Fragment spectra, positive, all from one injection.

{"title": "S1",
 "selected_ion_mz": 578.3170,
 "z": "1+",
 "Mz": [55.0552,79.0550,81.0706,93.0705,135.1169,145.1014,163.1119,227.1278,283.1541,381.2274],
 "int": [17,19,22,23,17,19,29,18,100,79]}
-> Fragments: 381.2274 C21H33O6+, 283.1541 C15H23O5+, 163.1119 C11H15O+, 145.1014 C11H13+, 93.0705 C7H9+, 81.0706 C6H9+. C27H48NO12+; most likely C27H44O12 as [M+NH4]+. No structure assigned. CE 27.5.

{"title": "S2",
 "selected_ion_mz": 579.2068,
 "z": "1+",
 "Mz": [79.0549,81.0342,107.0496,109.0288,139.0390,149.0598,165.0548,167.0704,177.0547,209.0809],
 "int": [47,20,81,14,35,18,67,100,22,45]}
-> Peaks explained: 167.0704 C9H11O3+, 165.0548 C9H9O3+, 107.0496 C7H7O+, 79.0549 C6H7+. Best ion formula, uncertain: C28H35O13+. CE 27.5.

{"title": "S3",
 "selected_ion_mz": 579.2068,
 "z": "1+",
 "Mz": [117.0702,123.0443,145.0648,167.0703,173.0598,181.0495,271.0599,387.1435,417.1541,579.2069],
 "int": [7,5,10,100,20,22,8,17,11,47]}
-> Fragments: 271.0599 C15H11O5+, 181.0495 C9H9O4+, 173.0598 C11H9O2+, 167.0703 C9H11O3+, 145.0648 C10H9O+, 117.0702 C9H9+. Composition C28H35O13+; not identified further. CE 27.5.
Ranked candidates for C28H36O14 [M+H-H2O]+: COc1cc(C2OCC3(OC4OC(CO)C(O)C(O)C4O)C(c4cc(OC)c(O)c(OC)c4)OCC23)cc(OC)c1O: 0.15; other: 0.85

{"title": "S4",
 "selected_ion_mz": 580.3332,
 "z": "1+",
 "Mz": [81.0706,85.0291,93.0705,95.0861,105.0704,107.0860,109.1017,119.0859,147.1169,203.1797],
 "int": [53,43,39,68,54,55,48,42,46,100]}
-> C27H50NO12+; most likely C27H46O12 as [M+NH4]+. No structure assigned. CE 27.5.

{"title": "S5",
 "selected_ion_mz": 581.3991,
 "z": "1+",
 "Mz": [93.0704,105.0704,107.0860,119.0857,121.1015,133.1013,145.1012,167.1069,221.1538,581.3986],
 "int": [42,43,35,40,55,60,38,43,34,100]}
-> Main product ions: 133.1013 C10H13+, 121.1015 C9H13+. C40H53O3+; most likely C40H52O3 as [M+H]+. No structure assigned. CE 27.5.

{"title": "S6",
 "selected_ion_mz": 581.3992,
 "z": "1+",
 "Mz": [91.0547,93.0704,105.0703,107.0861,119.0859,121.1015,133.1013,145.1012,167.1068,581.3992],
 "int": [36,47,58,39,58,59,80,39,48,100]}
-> Main product ions: 133.1013 C10H13+, 121.1015 C9H13+, 119.0859 C9H11+, 105.0703 C8H9+. C40H53O3+; most likely C40H52O3 as [M+H]+. No structure assigned. CE 27.5.

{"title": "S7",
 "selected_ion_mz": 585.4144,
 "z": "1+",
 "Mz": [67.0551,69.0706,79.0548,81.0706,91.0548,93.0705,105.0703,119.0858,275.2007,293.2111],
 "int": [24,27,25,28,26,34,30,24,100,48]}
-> Fragments: 293.2111 C18H29O3+, 275.2007 C18H27O2+, 105.0703 C8H9+, 93.0705 C7H9+, 81.0706 C6H9+, 69.0706 C5H9+. Composition C36H57O6+; not identified further. CE 27.5.

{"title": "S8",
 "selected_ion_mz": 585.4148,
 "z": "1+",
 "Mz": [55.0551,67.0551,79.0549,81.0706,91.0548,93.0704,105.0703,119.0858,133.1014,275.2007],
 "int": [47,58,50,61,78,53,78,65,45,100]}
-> Fragments: 275.2007 C18H27O2+, 119.0858 C9H11+, 105.0703 C8H9+, 91.0548 C7H7+, 81.0706 C6H9+, 67.0551 C5H7+. Composition C36H57O6+; not identified further. CE 27.5.

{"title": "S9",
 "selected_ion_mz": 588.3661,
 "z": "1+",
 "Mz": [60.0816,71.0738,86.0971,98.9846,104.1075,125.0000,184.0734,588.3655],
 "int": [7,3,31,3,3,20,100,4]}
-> [M+H]+ of PC 22:3, C30H54NO8P. CE 27.5.

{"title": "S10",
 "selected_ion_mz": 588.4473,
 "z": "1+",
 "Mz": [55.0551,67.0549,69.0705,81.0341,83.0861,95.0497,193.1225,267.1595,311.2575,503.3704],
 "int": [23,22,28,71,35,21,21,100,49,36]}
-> Fragment formulas: 267.1595 C15H23O4+, 83.0861 C6H11+, 81.0341 C5H5O+. C32H62NO8+; most likely C32H58O8 as [M+NH4]+. No structure assigned. CE 27.5.

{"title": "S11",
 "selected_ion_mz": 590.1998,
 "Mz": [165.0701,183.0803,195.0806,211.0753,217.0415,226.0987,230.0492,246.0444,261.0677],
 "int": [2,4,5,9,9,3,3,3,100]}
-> Unknown. CE 27.5.

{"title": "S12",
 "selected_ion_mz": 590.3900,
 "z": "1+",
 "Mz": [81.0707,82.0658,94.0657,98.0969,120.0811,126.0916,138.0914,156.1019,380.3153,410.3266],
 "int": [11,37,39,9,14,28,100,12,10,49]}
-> Peaks explained: 410.3266 C24H44NO4+, 138.0914 C8H12NO+, 94.0657 C6H8N+. Best formula C30H55NO10 as [M+H]+; not identified further. CE 27.5.

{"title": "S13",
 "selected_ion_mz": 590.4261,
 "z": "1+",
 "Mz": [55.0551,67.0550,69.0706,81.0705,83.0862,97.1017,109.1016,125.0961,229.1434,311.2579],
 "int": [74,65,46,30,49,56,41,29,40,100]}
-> Assigned ions: 311.2579 C19H35O3+, 55.0551 C4H7+. C31H60NO9+; most likely C31H56O9 as [M+NH4]+. No structure assigned. CE 27.5.

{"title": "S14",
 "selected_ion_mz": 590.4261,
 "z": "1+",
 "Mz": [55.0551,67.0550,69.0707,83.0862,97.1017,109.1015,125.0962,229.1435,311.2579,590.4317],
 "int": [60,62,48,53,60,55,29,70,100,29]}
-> Peaks explained: 311.2579 C19H35O3+, 229.1435 C12H21O4+, 109.1015 C8H13+, 97.1017 C7H13+, 67.0550 C5H7+, 55.0551 C4H7+. C31H60NO9+; most likely C31H56O9 as [M+NH4]+. No structure assigned. Likely class: Glycerolipids. CE 27.5.

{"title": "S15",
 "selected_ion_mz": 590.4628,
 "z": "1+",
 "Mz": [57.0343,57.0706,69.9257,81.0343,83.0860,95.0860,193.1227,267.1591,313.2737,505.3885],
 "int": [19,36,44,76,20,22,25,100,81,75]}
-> Peaks explained: 313.2737 C19H37O3+, 267.1591 C15H23O4+, 193.1227 C12H17O2+, 95.0860 C7H11+, 81.0343 C5H5O+, 57.0706 C4H9+. C32H64NO8+; most likely C32H60O8 as [M+NH4]+. No structure assigned. CE 27.5.

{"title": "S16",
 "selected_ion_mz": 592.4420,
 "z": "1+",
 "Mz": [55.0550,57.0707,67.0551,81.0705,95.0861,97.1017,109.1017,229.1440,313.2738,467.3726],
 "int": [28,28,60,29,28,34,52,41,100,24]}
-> C31H62NO9+; most likely C31H58O9 as [M+NH4]+. No structure assigned. CE 27.5.

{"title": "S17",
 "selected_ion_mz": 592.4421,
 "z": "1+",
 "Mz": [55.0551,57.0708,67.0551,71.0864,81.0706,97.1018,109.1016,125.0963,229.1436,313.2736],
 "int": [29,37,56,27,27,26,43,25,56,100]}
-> Main product ions: 313.2736 C19H37O3+, 229.1436 C12H21O4+, 67.0551 C5H7+. C31H62NO9+; most likely C31H58O9 as [M+NH4]+. No structure assigned. CE 27.5.

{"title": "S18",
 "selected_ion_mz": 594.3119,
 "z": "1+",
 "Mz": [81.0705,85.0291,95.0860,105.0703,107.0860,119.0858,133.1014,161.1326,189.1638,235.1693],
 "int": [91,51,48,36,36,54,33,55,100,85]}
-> Fragments: 235.1693 C15H23O2+, 189.1638 C14H21+, 161.1326 C12H17+, 119.0858 C9H11+, 85.0291 C4H5O2+, 81.0705 C6H9+. C27H48NO13+; most likely C27H44O13 as [M+NH4]+. No structure assigned. CE 27.5.

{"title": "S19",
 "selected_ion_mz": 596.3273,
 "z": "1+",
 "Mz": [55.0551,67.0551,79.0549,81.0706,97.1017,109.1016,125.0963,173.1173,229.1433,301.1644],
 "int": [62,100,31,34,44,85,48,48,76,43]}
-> Fragments: 109.1016 C8H13+, 67.0551 C5H7+. C27H50NO13+; most likely C27H46O13 as [M+NH4]+. No structure assigned. CE 27.5.

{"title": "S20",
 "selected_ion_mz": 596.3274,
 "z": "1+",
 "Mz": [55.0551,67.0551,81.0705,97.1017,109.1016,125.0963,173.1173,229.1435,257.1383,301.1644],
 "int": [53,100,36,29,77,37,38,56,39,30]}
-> Assigned ions: 109.1016 C8H13+, 67.0551 C5H7+. C27H50NO13+; most likely C27H46O13 as [M+NH4]+. No structure assigned. CE 27.5.

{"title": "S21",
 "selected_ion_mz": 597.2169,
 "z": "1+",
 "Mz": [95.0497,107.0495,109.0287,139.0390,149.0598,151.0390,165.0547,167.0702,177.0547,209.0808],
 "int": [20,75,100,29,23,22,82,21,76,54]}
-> Assigned ions: 165.0547 C9H9O3+, 109.0287 C6H5O2+. Composition C28H37O14+; not identified further. CE 27.5.

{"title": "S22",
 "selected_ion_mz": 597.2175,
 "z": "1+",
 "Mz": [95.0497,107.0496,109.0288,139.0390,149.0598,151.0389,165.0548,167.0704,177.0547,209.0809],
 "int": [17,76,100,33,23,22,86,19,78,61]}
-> Fragment formulas: 209.0809 C11H13O4+, 177.0547 C10H9O3+, 165.0548 C9H9O3+, 139.0390 C7H7O3+, 109.0288 C6H5O2+, 107.0496 C7H7O+. Composition C28H37O14+; not identified further. CE 27.5.

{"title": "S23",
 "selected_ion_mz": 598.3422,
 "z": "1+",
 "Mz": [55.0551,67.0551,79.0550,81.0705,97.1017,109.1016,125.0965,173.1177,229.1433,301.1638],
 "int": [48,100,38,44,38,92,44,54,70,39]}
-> Fragments: 229.1433 C12H21O4+, 173.1177 C9H17O3+, 109.1016 C8H13+, 81.0705 C6H9+, 67.0551 C5H7+, 55.0551 C4H7+. C27H52NO13+; most likely C27H48O13 as [M+NH4]+. No structure assigned. CE 27.5.

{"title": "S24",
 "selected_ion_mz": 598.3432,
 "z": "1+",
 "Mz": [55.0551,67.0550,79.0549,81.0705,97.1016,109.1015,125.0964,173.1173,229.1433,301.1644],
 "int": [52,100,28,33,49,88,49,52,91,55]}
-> Assigned ions: 301.1644 C15H25O6+, 229.1433 C12H21O4+, 109.1015 C8H13+, 67.0550 C5H7+. C27H52NO13+; most likely C27H48O13 as [M+NH4]+. No structure assigned. CE 27.5.

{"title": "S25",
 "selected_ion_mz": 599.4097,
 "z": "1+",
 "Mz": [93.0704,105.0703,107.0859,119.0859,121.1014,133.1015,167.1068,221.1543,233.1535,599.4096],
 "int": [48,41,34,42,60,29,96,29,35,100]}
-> Main product ions: 167.1068 C10H15O2+, 121.1014 C9H13+, 93.0704 C7H9+. Composition C40H55O4+; not identified further. CE 27.5.

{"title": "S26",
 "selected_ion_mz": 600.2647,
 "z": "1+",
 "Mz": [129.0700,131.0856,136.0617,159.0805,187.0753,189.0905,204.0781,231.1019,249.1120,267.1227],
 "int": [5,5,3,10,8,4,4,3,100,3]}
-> Main product ions: 249.1120 C14H17O4+, 187.0753 C12H11O2+, 159.0805 C11H11O+. C28H42NO13+; most likely C28H38O13 as [M+NH4]+. No structure assigned. CE 27.5.
Ranked candidates for C28H38O13 [M+NH4]+: Lyoniresinol 9'-glucoside, COc1cc(C2c3c(cc(OC)c(O)c3OC)CC(CO)C2COC2OC(CO)C(O)C(O)C2O)cc(OC)c1O: 0.26; Lyoniresinol 9-glucoside, COc1cc(C2c3c(cc(OC)c(O)c3OC)CC(COC3OC(CO)C(O)C(O)C3O)C2CO)cc(OC)c1O: 0.07; other: 0.67

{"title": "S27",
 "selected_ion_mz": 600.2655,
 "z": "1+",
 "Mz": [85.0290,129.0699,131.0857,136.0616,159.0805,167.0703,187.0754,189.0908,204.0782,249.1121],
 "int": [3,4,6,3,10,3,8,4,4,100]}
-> Fragments: 249.1121 C14H17O4+, 187.0754 C12H11O2+, 159.0805 C11H11O+, 131.0857 C10H11+. C28H42NO13+; most likely C28H38O13 as [M+NH4]+. No structure assigned. CE 27.5.
Ranked candidates for C28H38O13 [M+NH4]+: Lyoniresinol 9'-glucoside, COc1cc(C2c3c(cc(OC)c(O)c3OC)CC(CO)C2COC2OC(CO)C(O)C(O)C2O)cc(OC)c1O: 0.26; Lyoniresinol 9-glucoside, COc1cc(C2c3c(cc(OC)c(O)c3OC)CC(COC3OC(CO)C(O)C(O)C3O)C2CO)cc(OC)c1O: 0.07; other: 0.67

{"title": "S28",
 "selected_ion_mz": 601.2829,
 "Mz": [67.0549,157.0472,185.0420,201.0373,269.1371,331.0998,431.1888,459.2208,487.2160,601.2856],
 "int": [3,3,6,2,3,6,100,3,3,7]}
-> No annotation. CE 27.5.

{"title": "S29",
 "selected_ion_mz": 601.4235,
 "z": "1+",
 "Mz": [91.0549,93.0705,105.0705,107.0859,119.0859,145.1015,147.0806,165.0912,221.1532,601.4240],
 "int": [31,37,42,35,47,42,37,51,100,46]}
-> Peaks explained: 221.1532 C14H21O2+, 165.0912 C10H13O2+, 145.1015 C11H13+, 119.0859 C9H11+, 105.0705 C8H9+, 93.0705 C7H9+. Composition C40H57O4+; not identified further. CE 27.5.

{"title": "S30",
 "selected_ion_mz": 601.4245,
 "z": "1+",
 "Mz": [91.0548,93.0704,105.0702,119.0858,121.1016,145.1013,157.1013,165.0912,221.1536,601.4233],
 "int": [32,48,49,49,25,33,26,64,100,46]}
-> Peaks explained: 221.1536 C14H21O2+, 165.0912 C10H13O2+, 119.0858 C9H11+, 105.0702 C8H9+. Composition C40H57O4+; not identified further. CE 27.5.

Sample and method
Organism listed for the study: Hydrangea macrophylla
Instrument: Q Exactive
Study: Reference metabolome of Hydrangea macrophylla, several tissues, redundant spectra removed
